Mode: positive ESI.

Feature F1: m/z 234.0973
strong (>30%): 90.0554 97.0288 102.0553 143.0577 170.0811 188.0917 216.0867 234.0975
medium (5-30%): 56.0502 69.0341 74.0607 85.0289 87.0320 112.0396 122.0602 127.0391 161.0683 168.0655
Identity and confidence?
Composition C9H16NO6+; not identified further. Likely class: Carboxylic acids and derivatives. Retention time: 0.3 min.
Peak formulas, by exact mass: 56.0502 = C3H6N+; 69.0341 = C4H5O+; 74.0607 = C3H8NO+; 85.0289 = C4H5O2+; 90.0554 = C3H8NO2+; 97.0288 = C5H5O2+; 102.0553 = C4H8NO2+; 112.0396 = C5H6NO2+; 122.0602 = C7H8NO+; 127.0391 = C6H7O3+; 168.0655 = C8H10NO3+; 170.0811 = C8H12NO3+; 188.0917 = C8H14NO4+; 216.0867 = C9H14NO5+; 234.0975 = C9H16NO6+ precursor

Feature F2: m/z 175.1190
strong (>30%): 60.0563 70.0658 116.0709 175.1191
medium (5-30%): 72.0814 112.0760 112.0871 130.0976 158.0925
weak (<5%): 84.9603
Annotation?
C6H14N4O2, seen as [M+H]+. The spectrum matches Arginine, N=C(N)NCCCC(N)C(=O)O (MSI level 2). Retention time: 0.3 min.
Peak formulas, by exact mass: 70.0658 = C4H8N+; 72.0814 = C4H10N+; 112.0871 = C5H10N3+; 116.0709 = C5H10NO2+ (*CCCC(N)C(=O)O); 130.0976 = C5H12N3O+; 158.0925 = C6H12N3O2+; 175.1191 = C6H15N4O2+ precursor

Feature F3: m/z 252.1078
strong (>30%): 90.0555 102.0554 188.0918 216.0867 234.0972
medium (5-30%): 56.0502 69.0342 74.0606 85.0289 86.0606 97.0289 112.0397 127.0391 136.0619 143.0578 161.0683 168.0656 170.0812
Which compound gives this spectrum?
C9H18NO7+; most likely C9H17NO7 as [M+H]+. No structure assigned. Likely class: Carboxylic acids and derivatives. Retention time: 0.3 min.
Peak formulas, by exact mass: 56.0502 = C3H6N+; 69.0342 = C4H5O+; 74.0606 = C3H8NO+; 85.0289 = C4H5O2+; 86.0606 = C4H8NO+; 90.0555 = C3H8NO2+; 97.0289 = C5H5O2+; 102.0554 = C4H8NO2+; 112.0397 = C5H6NO2+; 127.0391 = C6H7O3+; 168.0656 = C8H10NO3+; 170.0812 = C8H12NO3+; 188.0918 = C8H14NO4+; 216.0867 = C9H14NO5+; 234.0972 = C9H16NO6+
Possible structures for C9H17NO7 [M+H]+ (probability): N-(1-Deoxy-1-fructosyl)alanine, CC(NCC1(O)OC(CO)C(O)C1O)C(=O)O 0.17; N-(1-deoxy-fructopyranos-1-yl)-alanine betaine, CC(NCC1(O)OCC(O)C(O)C1O)C(=O)O 0.11; CC(NCC(=O)C(O)C(O)C(O)CO)C(=O)O 0.06; CC(NC(C=O)C(O)C(O)C(O)CO)C(=O)O 0.04; CC(NC1(CO)OCC(O)C(O)C1O)C(=O)O 0.04; something else 0.58

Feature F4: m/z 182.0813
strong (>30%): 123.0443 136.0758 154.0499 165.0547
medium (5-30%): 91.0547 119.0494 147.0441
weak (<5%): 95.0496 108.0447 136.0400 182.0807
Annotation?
Tyrosine, C9H11NO3, [M+H]+, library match (level 2). SMILES NC(Cc1ccc(O)cc1)C(=O)O. (Carboxylic acids and derivatives). Retention time: 0.3 min.
Peak formulas, by exact mass: 91.0547 = C7H7+; 95.0496 = C6H7O+; 119.0494 = C8H7O+; 123.0443 = C7H7O2+; 136.0758 = C8H10NO+; 147.0441 = C9H7O2+; 165.0547 = C9H9O3+; 182.0807 = C9H12NO3+ precursor

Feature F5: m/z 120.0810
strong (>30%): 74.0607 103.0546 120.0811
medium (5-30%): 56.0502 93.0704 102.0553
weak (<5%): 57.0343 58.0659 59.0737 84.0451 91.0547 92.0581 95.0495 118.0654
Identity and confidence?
Composition C8H10N+; not identified further. Retention time: 0.3 min.
Peak formulas, by exact mass: 56.0502 = C3H6N+; 91.0547 = C7H7+; 93.0704 = C7H9+; 103.0546 = C8H7+; 120.0811 = C8H10N+ precursor

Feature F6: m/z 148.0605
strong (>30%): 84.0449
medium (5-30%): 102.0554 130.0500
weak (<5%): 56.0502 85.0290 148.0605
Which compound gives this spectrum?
Putatively glutamic acid (C5H9NO4, [M+H]+): C(=O)(O)C(N)CCC(=O)O. Retention time: 0.3 min.
Peak formulas, by exact mass: 56.0502 = C3H6N+; 84.0449 = C4H6NO+; 85.0290 = C4H5O2+; 102.0554 = C4H8NO2+; 130.0500 = C5H8NO3+; 148.0605 = C5H10NO4+ precursor

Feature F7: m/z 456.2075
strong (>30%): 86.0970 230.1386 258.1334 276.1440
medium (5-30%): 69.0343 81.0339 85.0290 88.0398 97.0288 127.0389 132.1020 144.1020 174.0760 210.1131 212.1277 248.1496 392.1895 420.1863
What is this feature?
C18H34NO12+; most likely C18H33NO12 as [M+H]+. No structure assigned. Retention time: 0.3 min.
Peak formulas, by exact mass: 69.0343 = C4H5O+; 81.0339 = C5H5O+; 85.0290 = C4H5O2+; 86.0970 = C5H12N+; 88.0398 = C3H6NO2+; 97.0288 = C5H5O2+; 127.0389 = C6H7O3+; 132.1020 = C6H14NO2+; 144.1020 = C7H14NO2+; 174.0760 = C7H12NO4+; 210.1131 = C11H16NO3+; 212.1277 = C11H18NO3+; 230.1386 = C11H20NO4+; 248.1496 = C11H22NO5+; 258.1334 = C12H20NO5+; 276.1440 = C12H22NO6+; 420.1863 = C18H30NO10+

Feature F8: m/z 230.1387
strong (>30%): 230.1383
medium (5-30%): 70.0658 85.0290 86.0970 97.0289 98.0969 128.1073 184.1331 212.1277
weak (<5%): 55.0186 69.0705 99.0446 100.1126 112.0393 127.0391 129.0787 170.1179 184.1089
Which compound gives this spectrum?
Composition C11H20NO4+; not identified further. Retention time: 0.4 min.
Peak formulas, by exact mass: 55.0186 = C3H3O+; 69.0705 = C5H9+; 70.0658 = C4H8N+; 85.0290 = C4H5O2+; 86.0970 = C5H12N+; 97.0289 = C5H5O2+; 98.0969 = C6H12N+; 99.0446 = C5H7O2+; 100.1126 = C6H14N+; 112.0393 = C5H6NO2+; 127.0391 = C6H7O3+; 128.1073 = C7H14NO+; 170.1179 = C9H16NO2+; 184.1331 = C10H18NO2+; 212.1277 = C11H18NO3+; 230.1383 = C11H20NO4+ precursor

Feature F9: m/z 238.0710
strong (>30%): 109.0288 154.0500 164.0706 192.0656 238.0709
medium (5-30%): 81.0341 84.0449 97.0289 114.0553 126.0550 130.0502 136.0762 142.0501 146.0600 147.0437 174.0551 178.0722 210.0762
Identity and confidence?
C11H12NO5+; most likely C11H11NO5 as [M+H]+. No structure assigned. Likely class: Carboxylic acids and derivatives. Retention time: 0.4 min.
Peak formulas, by exact mass: 81.0341 = C5H5O+; 84.0449 = C4H6NO+; 97.0289 = C5H5O2+; 109.0288 = C6H5O2+; 114.0553 = C5H8NO2+; 126.0550 = C6H8NO2+; 130.0502 = C5H8NO3+; 136.0762 = C8H10NO+; 142.0501 = C6H8NO3+; 146.0600 = C9H8NO+; 147.0437 = C9H7O2+; 154.0500 = C7H8NO3+; 164.0706 = C9H10NO2+; 174.0551 = C10H8NO2+; 192.0656 = C10H10NO3+; 210.0762 = C10H12NO4+; 238.0709 = C11H12NO5+ precursor
Possible structures for C11H11NO5 [M+H]+ (probability): O=C(CN1C(=O)CCC1C(=O)O)c1ccco1 0.38; something else 0.62

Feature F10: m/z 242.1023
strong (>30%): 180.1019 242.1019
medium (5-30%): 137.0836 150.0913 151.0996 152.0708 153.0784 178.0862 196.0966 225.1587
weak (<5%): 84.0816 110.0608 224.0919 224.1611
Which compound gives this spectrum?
C11H16NO5+; most likely C11H15NO5 as [M+H]+. No structure assigned. Retention time: 0.4 min.
Peak formulas, by exact mass: 137.0836 = C8H11NO+•; 150.0913 = C9H12NO+; 152.0708 = C8H10NO2+; 153.0784 = C8H11NO2+•; 178.0862 = C10H12NO2+; 180.1019 = C10H14NO2+; 196.0966 = C10H14NO3+; 224.0919 = C11H14NO4+; 242.1019 = C11H16NO5+ precursor
Possible structures for C11H15NO5 [M+H]+ (probability): Cc1ncc(COC(=O)C(C)O)c(CO)c1O 0.10; COc1ncc(C(O)C(O)CC(=O)O)cc1C 0.04; Cc1ncc(CC(C)(O)C(=O)O)c(CO)c1O (in silico) 0.04; something else 0.82

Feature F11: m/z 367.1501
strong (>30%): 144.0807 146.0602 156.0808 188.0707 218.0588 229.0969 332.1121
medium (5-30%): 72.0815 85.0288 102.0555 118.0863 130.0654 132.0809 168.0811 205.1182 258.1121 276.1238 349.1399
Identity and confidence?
Tentative: 1-beta-D-Glucopyranosyl-L-tryptophan (C17H22N2O7, [M+H]+), NC(Cc1cn(C2OC(CO)C(O)C(O)C2O)c2ccccc12)C(=O)O, or a close isomer. (Nucleoside and nucleotide analogues). Retention time: 0.4 min.
Peak formulas, by exact mass: 85.0288 = C4H5O2+; 130.0654 = C9H8N+; 132.0809 = C9H10N+; 144.0807 = C10H10N+; 146.0602 = C9H8NO+; 156.0808 = C11H10N+; 168.0811 = C12H10N+; 188.0707 = C11H10NO2+; 218.0588 = C12H10O4+•; 229.0969 = C13H13N2O2+; 258.1121 = C15H16NO3+; 276.1238 = C15H18NO4+

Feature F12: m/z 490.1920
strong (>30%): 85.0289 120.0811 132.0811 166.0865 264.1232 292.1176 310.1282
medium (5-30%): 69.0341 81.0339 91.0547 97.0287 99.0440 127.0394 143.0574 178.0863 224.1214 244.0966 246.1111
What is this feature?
Composition C21H32NO12+; not identified further. Likely class: Carboxylic acids and derivatives. Retention time: 0.4 min.
Peak formulas, by exact mass: 69.0341 = C4H5O+; 81.0339 = C5H5O+; 85.0289 = C4H5O2+; 91.0547 = C7H7+; 97.0287 = C5H5O2+; 99.0440 = C5H7O2+; 120.0811 = C8H10N+; 127.0394 = C6H7O3+; 132.0811 = C9H10N+; 166.0865 = C9H12NO2+; 178.0863 = C10H12NO2+; 244.0966 = C14H14NO3+; 264.1232 = C14H18NO4+; 292.1176 = C15H18NO5+; 310.1282 = C15H20NO6+

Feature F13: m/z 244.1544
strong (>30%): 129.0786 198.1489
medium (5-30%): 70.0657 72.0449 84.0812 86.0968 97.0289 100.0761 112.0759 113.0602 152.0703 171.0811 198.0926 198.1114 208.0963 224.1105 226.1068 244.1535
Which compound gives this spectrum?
Composition C12H22NO4+; not identified further. Retention time: 0.4 min.
Peak formulas, by exact mass: 70.0657 = C4H8N+; 72.0449 = C3H6NO+; 84.0812 = C5H10N+; 86.0968 = C5H12N+; 97.0289 = C5H5O2+; 100.0761 = C5H10NO+; 112.0759 = C6H10NO+; 113.0602 = C6H9O2+; 198.1489 = C11H20NO2+; 244.1535 = C12H22NO4+ precursor

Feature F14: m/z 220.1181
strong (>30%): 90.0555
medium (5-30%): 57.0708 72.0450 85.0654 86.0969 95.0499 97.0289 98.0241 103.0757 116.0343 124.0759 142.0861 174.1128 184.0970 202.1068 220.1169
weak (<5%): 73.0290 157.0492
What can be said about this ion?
Putatively pantothenic acid (C9H17NO5, [M+H]+): CC(C)(CO)C(O)C(=O)NCCC(=O)O. Compound class: Organic oxygen compounds > Organooxygen compounds. Retention time: 0.4 min.
Peak formulas, by exact mass: 57.0708 = C4H9+; 72.0450 = C3H6NO+; 73.0290 = C3H5O2+; 85.0654 = C5H9O+; 86.0969 = C5H12N+; 90.0555 = C3H8NO2+; 95.0499 = C6H7O+; 98.0241 = C4H4NO2+; 103.0757 = C5H11O2+ (*C(O)C(C)(C)CO); 116.0343 = C4H6NO3+ (*C(=O)NCCC(=O)O); 124.0759 = C7H10NO+; 142.0861 = C7H12NO2+; 174.1128 = C8H16NO3+; 184.0970 = C9H14NO3+; 202.1068 = C9H16NO4+; 220.1169 = C9H18NO5+ precursor

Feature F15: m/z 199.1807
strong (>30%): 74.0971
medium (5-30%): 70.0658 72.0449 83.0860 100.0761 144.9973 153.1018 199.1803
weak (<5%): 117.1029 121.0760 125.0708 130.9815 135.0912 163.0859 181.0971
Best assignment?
C11H23N2O+; most likely C11H22N2O as [M+H]+. No structure assigned. Likely class: Organic carbonic acids and derivatives. Retention time: 0.5 min.
Peak formulas, by exact mass: 70.0658 = C4H8N+; 72.0449 = C3H6NO+; 74.0971 = C4H12N+; 83.0860 = C6H11+; 100.0761 = C5H10NO+; 199.1803 = C11H23N2O+ precursor
Possible structures for C11H22N2O [M+H]+ (probability): 3-cyclohexyl-1,1-diethylurea, CCN(CC)C(=O)NC1CCCCC1 0.20; something else 0.80

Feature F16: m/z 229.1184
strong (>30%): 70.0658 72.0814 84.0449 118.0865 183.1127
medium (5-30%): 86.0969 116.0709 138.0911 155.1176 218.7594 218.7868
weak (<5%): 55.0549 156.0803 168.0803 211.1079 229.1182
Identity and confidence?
Composition C10H17N2O4+; not identified further. Retention time: 0.5 min.
Peak formulas, by exact mass: 70.0658 = C4H8N+; 72.0814 = C4H10N+; 84.0449 = C4H6NO+; 86.0969 = C5H12N+; 116.0709 = C5H10NO2+; 118.0865 = C5H12NO2+; 138.0911 = C8H12NO+; 155.1176 = C8H15N2O+; 183.1127 = C9H15N2O2+; 229.1182 = C10H17N2O4+ precursor
Possible structures for C10H16N2O4 [M+H]+ (probability): Pyroglutamylvaline, CC(C)C(NC(=O)C1CCC(=O)N1)C(=O)O 0.29; 3-(3,6-dioxo-5-propan-2-ylpiperazin-2-yl)propanoic acid, CC(C)C1NC(=O)C(CCC(=O)O)NC1=O 0.07; something else 0.64

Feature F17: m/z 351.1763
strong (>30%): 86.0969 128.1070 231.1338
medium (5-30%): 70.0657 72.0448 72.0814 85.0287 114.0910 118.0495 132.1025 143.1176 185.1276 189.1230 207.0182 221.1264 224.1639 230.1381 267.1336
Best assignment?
C14H27N2O8+; most likely C14H26N2O8 as [M+H]+. No structure assigned. Likely class: Carboxylic acids and derivatives. Retention time: 0.5 min.
Peak formulas, by exact mass: 70.0657 = C4H8N+; 72.0448 = C3H6NO+; 72.0814 = C4H10N+; 85.0287 = C4H5O2+; 86.0969 = C5H12N+; 114.0910 = C6H12NO+; 118.0495 = C4H8NO3+; 128.1070 = C7H14NO+; 132.1025 = C6H14NO2+; 143.1176 = C7H15N2O+; 189.1230 = C8H17N2O3+; 231.1338 = C10H19N2O4+; 267.1336 = C13H19N2O4+

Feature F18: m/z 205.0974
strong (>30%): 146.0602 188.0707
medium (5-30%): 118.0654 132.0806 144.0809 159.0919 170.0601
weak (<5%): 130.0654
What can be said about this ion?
Level 2: Tryptophan | C11H12N2O2 | [M+H]+ | NC(Cc1c[nH]c2ccccc12)C(=O)O The spectrum does not separate it from O=C(O)CNCc1c[nH]c2ccccc12. (Indoles and derivatives). Retention time: 0.6 min.
Peak formulas, by exact mass: 118.0654 = C8H8N+; 130.0654 = C9H8N+; 132.0806 = C9H10N+; 144.0809 = C10H10N+; 146.0602 = C9H8NO+; 159.0919 = C10H11N2+; 170.0601 = C11H8NO+; 188.0707 = C11H10NO2+

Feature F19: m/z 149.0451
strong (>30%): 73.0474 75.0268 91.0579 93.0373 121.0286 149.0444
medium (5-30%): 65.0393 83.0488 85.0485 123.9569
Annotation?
No confident match or formula. Retention time: 0.6 min.

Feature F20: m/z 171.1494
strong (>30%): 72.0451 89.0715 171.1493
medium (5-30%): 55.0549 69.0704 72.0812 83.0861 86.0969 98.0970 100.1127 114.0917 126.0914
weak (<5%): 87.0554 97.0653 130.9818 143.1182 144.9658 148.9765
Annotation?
C9H19N2O+; most likely C9H18N2O as [M+H]+. No structure assigned. Retention time: 0.6 min.
Peak formulas, by exact mass: 55.0549 = C4H7+; 69.0704 = C5H9+; 72.0451 = C3H6NO+; 72.0812 = C4H10N+; 83.0861 = C6H11+; 86.0969 = C5H12N+; 89.0715 = C3H9N2O+; 97.0653 = C6H9O+; 98.0970 = C6H12N+; 100.1127 = C6H14N+; 114.0917 = C6H12NO+; 126.0914 = C7H12NO+; 171.1493 = C9H19N2O+ precursor
Possible structures for C9H18N2O [M+H]+ (probability): 3-Cyclohexyl-1,1-dimethylurea, CN(C)C(=O)NC1CCCCC1 0.38; something else 0.62

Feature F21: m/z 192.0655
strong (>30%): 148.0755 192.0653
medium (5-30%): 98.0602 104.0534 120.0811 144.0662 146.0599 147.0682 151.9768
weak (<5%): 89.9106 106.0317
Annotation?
C10H10NO3+; most likely C10H9NO3 as [M+H]+. No structure assigned. Retention time: 0.8 min.
Peak formulas, by exact mass: 120.0811 = C8H10N+; 146.0599 = C9H8NO+; 147.0682 = C9H9NO+•; 148.0755 = C9H10NO+; 192.0653 = C10H10NO3+ precursor

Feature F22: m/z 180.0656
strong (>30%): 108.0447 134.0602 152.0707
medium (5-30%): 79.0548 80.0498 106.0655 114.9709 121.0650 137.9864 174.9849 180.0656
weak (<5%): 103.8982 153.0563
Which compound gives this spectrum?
Composition C9H10NO3+; not identified further. Retention time: 0.9 min.
Peak formulas, by exact mass: 79.0548 = C6H7+; 80.0498 = C5H6N+; 106.0655 = C7H8N+; 108.0447 = C6H6NO+; 121.0650 = C8H9O+; 134.0602 = C8H8NO+; 152.0707 = C8H10NO2+; 180.0656 = C9H10NO3+ precursor
Possible structures (probability): 2-[2-formyl-5-(hydroxymethyl)pyrrol-1-yl]propanoic acid, CC(C(=O)O)n1c(C=O)ccc1CO as [M+H-H2O]+ (in silico) 0.17; CC1C(=O)OCc2ccc(C=O)n21 as [M+H]+ 0.04; something else 0.79

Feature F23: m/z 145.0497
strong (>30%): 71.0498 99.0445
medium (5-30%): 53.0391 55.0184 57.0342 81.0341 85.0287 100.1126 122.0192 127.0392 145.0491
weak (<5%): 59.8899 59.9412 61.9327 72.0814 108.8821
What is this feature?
Composition C6H9O4+; not identified further. May be an in-source fragment. Retention time: 0.9 min.
Peak formulas, by exact mass: 53.0391 = C4H5+; 55.0184 = C3H3O+; 57.0342 = C3H5O+; 71.0498 = C4H7O+; 81.0341 = C5H5O+; 85.0287 = C4H5O2+; 99.0445 = C5H7O2+; 127.0392 = C6H7O3+; 145.0491 = C6H9O4+ precursor

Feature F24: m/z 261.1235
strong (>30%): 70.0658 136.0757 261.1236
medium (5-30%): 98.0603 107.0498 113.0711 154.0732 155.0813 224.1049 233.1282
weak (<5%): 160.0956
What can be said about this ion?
[M+H]+, C14H16N2O3, C1(O)=NC(Cc2ccc(O)cc2)C(=O)N2CCCC12, cyclo(tyrosyl-prolyl) [level 2] A positional isomer or stereoisomer could give the same spectrum. (Organic acids and derivatives > Carboxylic acids and derivatives). Retention time: 1.0 min.
Peak formulas, by exact mass: 70.0658 = C4H8N+ pyrrolinium (proline/pyrrolidine immonium); 98.0603 = C5H8NO+; 107.0498 = C7H7O+ hydroxybenzyl; 113.0711 = C5H9N2O+; 136.0757 = C8H10NO+ tyrosine immonium; 155.0813 = C7H11N2O2+ (*C1N=C(O)C2CCCN2C1=O); 233.1282 = C13H17N2O2+; 261.1236 = C14H17N2O3+ precursor

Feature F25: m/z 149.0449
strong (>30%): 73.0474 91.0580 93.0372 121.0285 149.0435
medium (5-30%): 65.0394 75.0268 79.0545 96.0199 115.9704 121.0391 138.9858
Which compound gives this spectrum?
Unknown. Retention time: 1.0 min.

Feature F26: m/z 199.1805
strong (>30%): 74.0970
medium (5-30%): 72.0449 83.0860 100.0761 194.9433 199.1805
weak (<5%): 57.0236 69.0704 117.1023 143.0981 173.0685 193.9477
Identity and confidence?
C11H23N2O+; most likely C11H22N2O as [M+H]+. No structure assigned. Likely class: Organic carbonic acids and derivatives. Retention time: 1.0 min.
Peak formulas, by exact mass: 72.0449 = C3H6NO+; 74.0970 = C4H12N+; 83.0860 = C6H11+; 100.0761 = C5H10NO+; 199.1805 = C11H23N2O+ precursor
Possible structures for C11H22N2O [M+H]+ (probability): 3-cyclohexyl-1,1-diethylurea, CCN(CC)C(=O)NC1CCCCC1 0.20; something else 0.80

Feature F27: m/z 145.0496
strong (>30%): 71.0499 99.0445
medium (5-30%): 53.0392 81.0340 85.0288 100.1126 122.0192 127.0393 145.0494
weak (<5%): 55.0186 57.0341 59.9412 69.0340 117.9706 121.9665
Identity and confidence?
Composition C6H9O4+; not identified further. May be an in-source fragment. Retention time: 1.2 min.
Peak formulas, by exact mass: 53.0392 = C4H5+; 55.0186 = C3H3O+; 57.0341 = C3H5O+; 71.0499 = C4H7O+; 81.0340 = C5H5O+; 85.0288 = C4H5O2+; 99.0445 = C5H7O2+; 127.0393 = C6H7O3+; 145.0494 = C6H9O4+ precursor

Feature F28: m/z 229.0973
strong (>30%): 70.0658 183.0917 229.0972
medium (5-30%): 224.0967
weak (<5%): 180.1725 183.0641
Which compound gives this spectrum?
C13H13N2O2+; most likely C13H12N2O2 as [M+H]+. No structure assigned. Retention time: 1.5 min.
Peak formulas, by exact mass: 70.0658 = C4H8N+; 183.0917 = C12H11N2+; 229.0972 = C13H13N2O2+ precursor

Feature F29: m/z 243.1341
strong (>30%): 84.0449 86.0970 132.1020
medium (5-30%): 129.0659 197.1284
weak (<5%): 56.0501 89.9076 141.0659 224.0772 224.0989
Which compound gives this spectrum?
Composition C11H19N2O4+; not identified further. Retention time: 1.6 min.
Peak formulas, by exact mass: 84.0449 = C4H6NO+; 86.0970 = C5H12N+; 129.0659 = C5H9N2O2+; 132.1020 = C6H14NO2+; 197.1284 = C10H17N2O2+

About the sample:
The study covers: Botrytis cinerea, Bacillus subtilis
Instrument: Q Exactive HF
Study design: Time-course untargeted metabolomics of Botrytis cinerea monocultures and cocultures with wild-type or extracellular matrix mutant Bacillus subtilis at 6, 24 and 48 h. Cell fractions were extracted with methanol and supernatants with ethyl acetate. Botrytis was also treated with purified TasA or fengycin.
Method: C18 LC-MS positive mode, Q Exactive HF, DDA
Study: Botrytis-Bacillus - Interaction
